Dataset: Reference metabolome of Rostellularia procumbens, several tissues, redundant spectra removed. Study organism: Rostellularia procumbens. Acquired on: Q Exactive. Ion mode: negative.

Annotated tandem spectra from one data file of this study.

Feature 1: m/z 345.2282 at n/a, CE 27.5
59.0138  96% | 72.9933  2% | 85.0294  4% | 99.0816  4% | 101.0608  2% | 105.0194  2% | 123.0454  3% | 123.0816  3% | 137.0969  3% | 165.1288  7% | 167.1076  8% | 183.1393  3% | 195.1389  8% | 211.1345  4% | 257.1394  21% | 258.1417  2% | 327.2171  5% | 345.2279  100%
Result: C18H33O6-; most likely C18H34O6 as [M-H]-. No structure assigned.
Fragment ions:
59.0138: C2H3O2-
85.0294: C4H5O2-
99.0816: C6H11O-
165.1288: C11H17O-
167.1076: C10H15O2-
195.1389: C12H19O2-
257.1394: C13H21O5-
327.2171: C18H31O5-
345.2279: C18H33O6- (precursor)

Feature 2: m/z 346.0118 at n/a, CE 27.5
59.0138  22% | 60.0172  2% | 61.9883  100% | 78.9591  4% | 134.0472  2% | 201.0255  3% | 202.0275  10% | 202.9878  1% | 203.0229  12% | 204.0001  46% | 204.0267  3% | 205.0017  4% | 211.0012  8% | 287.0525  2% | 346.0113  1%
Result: Not annotated.

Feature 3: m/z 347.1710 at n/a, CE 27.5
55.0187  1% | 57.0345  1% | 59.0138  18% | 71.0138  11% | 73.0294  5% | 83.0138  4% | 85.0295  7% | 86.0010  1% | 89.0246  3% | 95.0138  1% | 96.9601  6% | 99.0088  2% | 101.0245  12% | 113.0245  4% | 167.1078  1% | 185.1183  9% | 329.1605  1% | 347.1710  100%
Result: C16H27O8-; most likely C16H28O8 as [M-H]-. No structure assigned.
Fragment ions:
55.0187: C3H3O-
57.0345: C3H5O-
59.0138: C2H3O2-
71.0138: C3H3O2-
73.0294: C3H5O2-
83.0138: C4H3O2-
85.0295: C4H5O2-
89.0246: C3H5O3-
95.0138: C5H3O2-
99.0088: C4H3O3-
101.0245: C4H5O3-
113.0245: C5H5O3-
167.1078: C10H15O2-
185.1183: C10H17O3-
329.1605: C16H25O7-
347.1710: C16H27O8- (precursor)

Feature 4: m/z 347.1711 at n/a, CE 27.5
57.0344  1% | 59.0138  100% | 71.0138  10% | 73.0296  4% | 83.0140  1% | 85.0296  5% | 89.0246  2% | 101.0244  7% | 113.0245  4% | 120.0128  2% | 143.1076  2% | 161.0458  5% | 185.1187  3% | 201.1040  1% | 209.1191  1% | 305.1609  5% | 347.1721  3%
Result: Ion formula C16H27O8-; adduct and structure open. Likely class: Fatty Acyls.
Fragment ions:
59.0138: C2H3O2-
71.0138: C3H3O2-
85.0296: C4H5O2-
101.0244: C4H5O3-
161.0458: C6H9O5-
305.1609: C14H25O7-
347.1721: C16H27O8- (precursor)

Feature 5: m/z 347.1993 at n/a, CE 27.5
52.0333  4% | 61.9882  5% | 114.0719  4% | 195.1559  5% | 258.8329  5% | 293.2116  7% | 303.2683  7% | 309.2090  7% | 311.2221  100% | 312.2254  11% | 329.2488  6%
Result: Unassigned.

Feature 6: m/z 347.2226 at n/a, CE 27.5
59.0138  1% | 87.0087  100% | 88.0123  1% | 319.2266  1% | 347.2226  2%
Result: Ion formula C21H31O4-; adduct and structure open.
Fragment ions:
87.0087: C3H3O3-
347.2226: C21H31O4- (precursor)

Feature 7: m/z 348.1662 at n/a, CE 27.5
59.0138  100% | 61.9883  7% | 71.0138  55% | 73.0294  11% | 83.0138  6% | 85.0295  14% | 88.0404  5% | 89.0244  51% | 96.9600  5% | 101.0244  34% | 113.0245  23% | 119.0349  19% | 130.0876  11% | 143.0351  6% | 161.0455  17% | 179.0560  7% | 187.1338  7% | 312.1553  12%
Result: Ion formula C15H26NO8-; adduct and structure open.
Fragment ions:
59.0138: C2H3O2-
71.0138: C3H3O2-
73.0294: C3H5O2-
83.0138: C4H3O2-
85.0295: C4H5O2-
88.0404: C3H6NO2-
89.0244: C3H5O3-
101.0244: C4H5O3-
113.0245: C5H5O3-
119.0349: C4H7O4-
130.0876: C6H12NO2-
143.0351: C6H7O4-
161.0455: C6H9O5-
179.0560: C6H11O6-
187.1338: C10H19O3-

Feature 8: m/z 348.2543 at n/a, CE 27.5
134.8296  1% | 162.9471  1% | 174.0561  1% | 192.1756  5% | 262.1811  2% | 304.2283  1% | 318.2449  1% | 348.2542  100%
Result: Ion formula C21H34NO3-; adduct and structure open.
Fragment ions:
174.0561: C10H8NO2-
192.1756: C13H22N-
262.1811: C16H24NO2-
304.2283: C19H30NO2-
318.2449: C20H32NO2-
348.2542: C21H34NO3- (precursor)

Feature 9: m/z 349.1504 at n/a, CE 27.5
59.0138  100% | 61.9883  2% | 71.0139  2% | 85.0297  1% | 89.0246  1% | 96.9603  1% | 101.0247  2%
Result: Ion formula C15H25O9-; adduct and structure open.
Fragment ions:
59.0138: C2H3O2-

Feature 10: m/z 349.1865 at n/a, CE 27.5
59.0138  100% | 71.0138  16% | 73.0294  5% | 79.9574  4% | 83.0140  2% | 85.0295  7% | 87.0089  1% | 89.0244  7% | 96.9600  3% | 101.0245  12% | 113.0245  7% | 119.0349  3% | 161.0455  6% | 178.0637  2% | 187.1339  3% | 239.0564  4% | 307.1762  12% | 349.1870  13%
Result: Level 3: related to the [M-H]- ion of 2-(6-hydroxy-2,6-dimethylocta-2,7-dienoxy)-6-(hydroxymethyl)oxane-3,4,5-triol, C=CC(C)(O)CCC=C(C)COC1OC(CO)C(O)C(O)C1O, with +H2O (+18.0106 Da). Ion formula C16H29O8-. Likely change: water added: a hydrated form, or a less dehydrated ion of the same compound. The link is tentative.
Fragment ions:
59.0138: C2H3O2-
71.0138: C3H3O2-
73.0294: C3H5O2-
83.0140: C4H3O2-
85.0295: C4H5O2-
87.0089: C3H3O3-
89.0244: C3H5O3-
101.0245: C4H5O3-
113.0245: C5H5O3-
119.0349: C4H7O4-
161.0455: C6H9O5-
187.1339: C10H19O3-
349.1870: C16H29O8- (precursor)

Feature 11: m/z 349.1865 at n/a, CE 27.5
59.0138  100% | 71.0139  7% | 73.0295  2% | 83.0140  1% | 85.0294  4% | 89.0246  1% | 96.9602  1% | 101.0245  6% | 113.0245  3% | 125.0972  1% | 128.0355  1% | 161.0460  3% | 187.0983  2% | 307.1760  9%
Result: Ion formula C16H29O8-; adduct and structure open. Likely class: Fatty Acyls.
Fragment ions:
59.0138: C2H3O2-
71.0139: C3H3O2-
101.0245: C4H5O3-
307.1760: C14H27O7-

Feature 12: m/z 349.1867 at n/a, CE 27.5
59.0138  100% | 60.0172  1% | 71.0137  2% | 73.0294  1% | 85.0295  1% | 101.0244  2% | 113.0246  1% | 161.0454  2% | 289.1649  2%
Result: C16H29O8-; most likely C16H30O8 as [M-H]-. No structure assigned. Likely class: Fatty Acyls.
Fragment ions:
59.0138: C2H3O2-

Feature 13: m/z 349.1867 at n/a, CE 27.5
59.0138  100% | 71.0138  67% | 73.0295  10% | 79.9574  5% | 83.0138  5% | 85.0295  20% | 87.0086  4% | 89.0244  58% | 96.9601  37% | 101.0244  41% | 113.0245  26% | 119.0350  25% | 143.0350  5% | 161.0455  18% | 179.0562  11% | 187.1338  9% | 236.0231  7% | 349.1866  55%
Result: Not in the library, but it fragments like 2-(6-hydroxy-2,6-dimethylocta-2,7-dienoxy)-6-(hydroxymethyl)oxane-3,4,5-triol (C=CC(C)(O)CCC=C(C)COC1OC(CO)C(O)C(O)C1O) offset by +18.0106 = +H2O. That gives C16H29O8-. Likely change: water added: a hydrated form, or a less dehydrated ion of the same compound. The formula is firmer than the structure.
Fragment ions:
59.0138: C2H3O2-
71.0138: C3H3O2-
73.0295: C3H5O2-
83.0138: C4H3O2-
85.0295: C4H5O2-
87.0086: C3H3O3-
89.0244: C3H5O3-
101.0244: C4H5O3-
113.0245: C5H5O3-
119.0350: C4H7O4-
143.0350: C6H7O4-
161.0455: C6H9O5-
179.0562: C6H11O6-
187.1338: C10H19O3-
349.1866: C16H29O8- (precursor)

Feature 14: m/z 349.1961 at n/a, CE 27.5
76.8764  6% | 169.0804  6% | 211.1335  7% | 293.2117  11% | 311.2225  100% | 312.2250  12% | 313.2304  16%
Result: No annotation.

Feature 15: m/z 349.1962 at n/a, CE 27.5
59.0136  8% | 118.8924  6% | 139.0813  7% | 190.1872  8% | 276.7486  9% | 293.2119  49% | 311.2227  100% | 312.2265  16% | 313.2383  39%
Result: Not annotated.

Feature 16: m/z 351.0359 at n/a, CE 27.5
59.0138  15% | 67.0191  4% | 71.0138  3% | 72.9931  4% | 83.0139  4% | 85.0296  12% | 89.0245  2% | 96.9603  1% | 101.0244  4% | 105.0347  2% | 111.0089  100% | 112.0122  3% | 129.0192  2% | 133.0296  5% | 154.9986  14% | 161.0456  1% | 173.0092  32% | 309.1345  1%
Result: C15H11O10-; most likely C15H12O10 as [M-H]-. No structure assigned.
Fragment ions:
59.0138: C2H3O2-
72.9931: C2HO3-
85.0296: C4H5O2-
101.0244: C4H5O3-
111.0089: C5H3O3-
133.0296: C8H5O2-
173.0092: C6H5O6-

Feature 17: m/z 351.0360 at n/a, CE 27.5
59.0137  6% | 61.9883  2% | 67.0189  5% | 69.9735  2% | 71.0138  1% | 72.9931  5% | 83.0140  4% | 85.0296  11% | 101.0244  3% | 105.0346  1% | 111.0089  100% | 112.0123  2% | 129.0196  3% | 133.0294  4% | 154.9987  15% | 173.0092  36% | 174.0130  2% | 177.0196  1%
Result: C15H11O10-; most likely C15H12O10 as [M-H]-. No structure assigned.
Fragment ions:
59.0137: C2H3O2-
67.0189: C4H3O-
72.9931: C2HO3-
83.0140: C4H3O2-
85.0296: C4H5O2-
111.0089: C5H3O3-
133.0294: C8H5O2-
173.0092: C6H5O6-

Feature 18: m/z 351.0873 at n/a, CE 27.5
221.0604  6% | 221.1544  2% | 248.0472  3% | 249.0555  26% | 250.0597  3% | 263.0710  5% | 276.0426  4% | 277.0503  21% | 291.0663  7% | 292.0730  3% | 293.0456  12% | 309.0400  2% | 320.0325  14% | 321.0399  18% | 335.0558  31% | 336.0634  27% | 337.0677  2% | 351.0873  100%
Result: Ion formula C20H15O6-; adduct and structure open.
Fragment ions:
221.0604: C15H9O2-
249.0555: C16H9O3-
263.0710: C17H11O3-
277.0503: C17H9O4-
291.0663: C18H11O4-
293.0456: C17H9O5-
309.0400: C17H9O6-
335.0558: C19H11O6-
336.0634: C19H12O6-•
351.0873: C20H15O6- (precursor)

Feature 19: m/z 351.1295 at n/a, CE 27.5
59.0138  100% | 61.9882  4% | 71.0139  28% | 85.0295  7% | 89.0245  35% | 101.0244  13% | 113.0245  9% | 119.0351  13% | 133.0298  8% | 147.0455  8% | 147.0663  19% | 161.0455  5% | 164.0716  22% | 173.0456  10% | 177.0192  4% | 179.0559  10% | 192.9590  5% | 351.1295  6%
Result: C14H23O10-; most likely C14H24O10 as [M-H]-. No structure assigned.
Fragment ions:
59.0138: C2H3O2-
71.0139: C3H3O2-
85.0295: C4H5O2-
89.0245: C3H5O3-
101.0244: C4H5O3-
113.0245: C5H5O3-
119.0351: C4H7O4-
133.0298: C8H5O2-
147.0455: C9H7O2-
147.0663: C6H11O4-
161.0455: C6H9O5-
173.0456: C7H9O5-
179.0559: C6H11O6-
351.1295: C14H23O10- (precursor)

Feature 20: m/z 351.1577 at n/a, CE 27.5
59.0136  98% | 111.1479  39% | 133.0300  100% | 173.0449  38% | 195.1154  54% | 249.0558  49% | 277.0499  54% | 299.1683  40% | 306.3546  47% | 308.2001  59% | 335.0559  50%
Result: Not annotated.

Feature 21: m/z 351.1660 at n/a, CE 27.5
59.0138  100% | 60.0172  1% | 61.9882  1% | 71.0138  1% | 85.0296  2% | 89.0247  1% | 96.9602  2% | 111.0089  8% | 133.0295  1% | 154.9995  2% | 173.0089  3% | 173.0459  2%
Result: Ion formula C15H27O9-; adduct and structure open.
Fragment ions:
59.0138: C2H3O2-
111.0089: C5H3O3-

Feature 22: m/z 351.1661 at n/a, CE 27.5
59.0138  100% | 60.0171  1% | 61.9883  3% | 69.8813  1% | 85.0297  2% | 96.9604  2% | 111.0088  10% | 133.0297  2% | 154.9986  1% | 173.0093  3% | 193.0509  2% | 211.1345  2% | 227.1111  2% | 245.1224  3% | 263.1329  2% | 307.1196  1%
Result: Ion formula C15H27O9-; adduct and structure open.
Fragment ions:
59.0138: C2H3O2-
111.0088: C5H3O3-

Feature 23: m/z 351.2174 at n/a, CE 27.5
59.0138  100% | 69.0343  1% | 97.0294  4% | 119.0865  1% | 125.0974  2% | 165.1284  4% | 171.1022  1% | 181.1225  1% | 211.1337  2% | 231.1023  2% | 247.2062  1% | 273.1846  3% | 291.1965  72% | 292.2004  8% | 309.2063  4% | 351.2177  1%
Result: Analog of 5-(4-acetyloxy-3-hydroxy-2,5,5,8a-tetramethyl-3,4,4a,6,7,8-hexahydronaphthalen-1-yl)-3-methylpentanoic acid (CC(=O)OC1C(O)C(C)=C(CCC(C)CC(=O)O)C2(C)CCCC(C)(C)C12); mass difference -28.0313, -C2H4. That gives C20H32O5 ([M-H]-).
Fragment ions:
59.0138: C2H3O2-
165.1284: C11H17O-
247.2062: C17H27O-
291.1965: C18H27O3-
351.2177: C20H31O5- (precursor)

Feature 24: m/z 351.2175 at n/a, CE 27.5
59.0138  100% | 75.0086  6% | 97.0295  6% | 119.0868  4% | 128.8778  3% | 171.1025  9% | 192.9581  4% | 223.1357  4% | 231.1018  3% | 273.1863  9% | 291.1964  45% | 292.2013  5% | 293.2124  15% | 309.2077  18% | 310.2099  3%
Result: Ion formula C20H31O5-; adduct and structure open.
Fragment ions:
59.0138: C2H3O2-
75.0086: C2H3O3-
97.0295: C5H5O2-
119.0868: C9H11-
171.1025: C9H15O3-
273.1863: C18H25O2-
291.1964: C18H27O3-
293.2124: C18H29O3-
309.2077: C18H29O4-

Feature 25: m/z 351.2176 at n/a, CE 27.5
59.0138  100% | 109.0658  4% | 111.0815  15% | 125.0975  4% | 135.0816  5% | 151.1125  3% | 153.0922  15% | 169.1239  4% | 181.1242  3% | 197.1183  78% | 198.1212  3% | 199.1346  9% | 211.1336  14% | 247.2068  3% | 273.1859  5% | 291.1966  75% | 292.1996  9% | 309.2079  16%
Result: Ion formula C20H31O5-; adduct and structure open.
Fragment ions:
59.0138: C2H3O2-
109.0658: C7H9O-
111.0815: C7H11O-
125.0975: C8H13O-
135.0816: C9H11O-
153.0922: C9H13O2-
169.1239: C10H17O2-
197.1183: C11H17O3-
199.1346: C11H19O3-
211.1336: C12H19O3-
273.1859: C18H25O2-
291.1966: C18H27O3-
309.2079: C18H29O4-

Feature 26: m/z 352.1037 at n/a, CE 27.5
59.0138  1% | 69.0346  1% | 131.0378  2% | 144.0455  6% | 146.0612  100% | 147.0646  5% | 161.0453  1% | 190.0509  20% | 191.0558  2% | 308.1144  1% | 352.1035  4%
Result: C16H18NO8-; most likely C16H19NO8 as [M-H]-. No structure assigned.
Fragment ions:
144.0455: C9H6NO-
146.0612: C9H8NO-
190.0509: C10H8NO3-
352.1035: C16H18NO8- (precursor)

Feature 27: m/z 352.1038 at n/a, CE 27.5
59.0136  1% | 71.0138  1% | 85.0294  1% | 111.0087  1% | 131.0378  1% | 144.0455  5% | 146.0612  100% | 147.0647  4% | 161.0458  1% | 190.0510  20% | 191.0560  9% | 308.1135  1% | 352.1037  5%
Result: C16H18NO8-; most likely C16H19NO8 as [M-H]-. No structure assigned.
Fragment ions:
144.0455: C9H6NO-
146.0612: C9H8NO-
190.0510: C10H8NO3-
352.1037: C16H18NO8- (precursor)

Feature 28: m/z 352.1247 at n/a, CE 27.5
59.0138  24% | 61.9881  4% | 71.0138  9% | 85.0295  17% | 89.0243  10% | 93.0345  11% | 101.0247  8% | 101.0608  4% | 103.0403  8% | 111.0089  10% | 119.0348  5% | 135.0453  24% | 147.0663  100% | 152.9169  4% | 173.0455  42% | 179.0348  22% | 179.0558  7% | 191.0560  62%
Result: Precursor ion composition C13H22NO10-; no structure assigned.
Fragment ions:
59.0138: C2H3O2-
71.0138: C3H3O2-
85.0295: C4H5O2-
89.0243: C3H5O3-
93.0345: C6H5O-
101.0247: C4H5O3-
101.0608: C5H9O2-
103.0403: C4H7O3-
111.0089: C5H3O3-
119.0348: C4H7O4-
135.0453: C8H7O2-
147.0663: C6H11O4-
173.0455: C7H9O5-
179.0348: C9H7O4-
179.0558: C6H11O6-
191.0560: C7H11O6-

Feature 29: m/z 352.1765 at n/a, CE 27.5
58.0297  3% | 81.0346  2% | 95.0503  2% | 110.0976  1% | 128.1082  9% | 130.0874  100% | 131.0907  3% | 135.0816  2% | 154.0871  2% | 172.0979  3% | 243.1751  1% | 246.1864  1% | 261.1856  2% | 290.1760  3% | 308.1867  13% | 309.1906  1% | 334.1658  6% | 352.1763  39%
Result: Ion formula C18H26NO6-; adduct and structure open. Likely class: Carboxylic acids and derivatives.
Fragment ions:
128.1082: C7H14NO-
130.0874: C6H12NO2-
308.1867: C17H26NO4-
334.1658: C18H24NO5-
352.1763: C18H26NO6- (precursor)
